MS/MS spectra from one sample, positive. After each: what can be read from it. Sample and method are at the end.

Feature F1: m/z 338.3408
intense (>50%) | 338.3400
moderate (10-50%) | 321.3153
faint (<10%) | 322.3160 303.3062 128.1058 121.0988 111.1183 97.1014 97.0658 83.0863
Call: Likely formula C22H43NO ([M+H]+, ion C22H44NO+). Class: Fatty Acyls. RT 8.4 min.
Peak assignments: 83.0863: C6H11+; 97.1014: C7H13+; 128.1058: C7H14NO+; 321.3153: C22H41O+ loss of NH3; 338.3400: C22H44NO+ precursor

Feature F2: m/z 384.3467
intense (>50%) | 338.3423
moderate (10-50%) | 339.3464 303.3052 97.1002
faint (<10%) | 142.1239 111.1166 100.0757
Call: Likely formula C23H45NO3 ([M+H]+, ion C23H46NO3+). RT 7.7 min.
Peak assignments: 97.1002: C7H13+; 100.0757: C5H10NO+; 111.1166: C8H15+; 303.3052: C22H39+ loss of CH7NO3; 338.3423: C22H44NO+ loss of CH2O2

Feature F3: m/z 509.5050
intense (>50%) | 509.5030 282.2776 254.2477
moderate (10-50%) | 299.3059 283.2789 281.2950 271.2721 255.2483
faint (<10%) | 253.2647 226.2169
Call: Likely formula C32H64N2O2 ([M+H]+, ion C32H65N2O2+). Class: Fatty Acyls. RT 9.7 min.
Ranked candidates for C32H64N2O2 [M+H]+: N-[2-(tetradecanoylamino)ethyl]hexadecanamide, CCCCCCCCCCCCCCCC(=O)NCCNC(=O)CCCCCCCCCCCCC, p=0.50; other, p=0.50
Peak assignments: 226.2169: C14H28NO+; 253.2647: C16H33N2+; 254.2477: C16H32NO+; 271.2721: C16H35N2O+; 281.2950: C18H37N2+; 282.2776: C18H36NO+; 299.3059: C18H39N2O+; 509.5030: C32H65N2O2+ precursor

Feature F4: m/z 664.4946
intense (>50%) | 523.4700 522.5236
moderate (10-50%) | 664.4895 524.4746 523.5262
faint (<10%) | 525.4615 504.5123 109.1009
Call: phosphatidylethanolamine; PE 30:0; C35H70NO8P; [M+H]+. RT 6.9 min.
Peak assignments: 109.1009: C8H13+; 504.5123: C34H66NO+; 522.5236: C34H68NO2+; 523.4700: C33H63O4+; 664.4895: C35H71NO8P+ precursor

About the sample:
Acquired on: maXis
Study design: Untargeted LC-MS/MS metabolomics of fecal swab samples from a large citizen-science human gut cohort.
Run type: blank
Title: AmericanGut3K dataset
Tags: Fecal
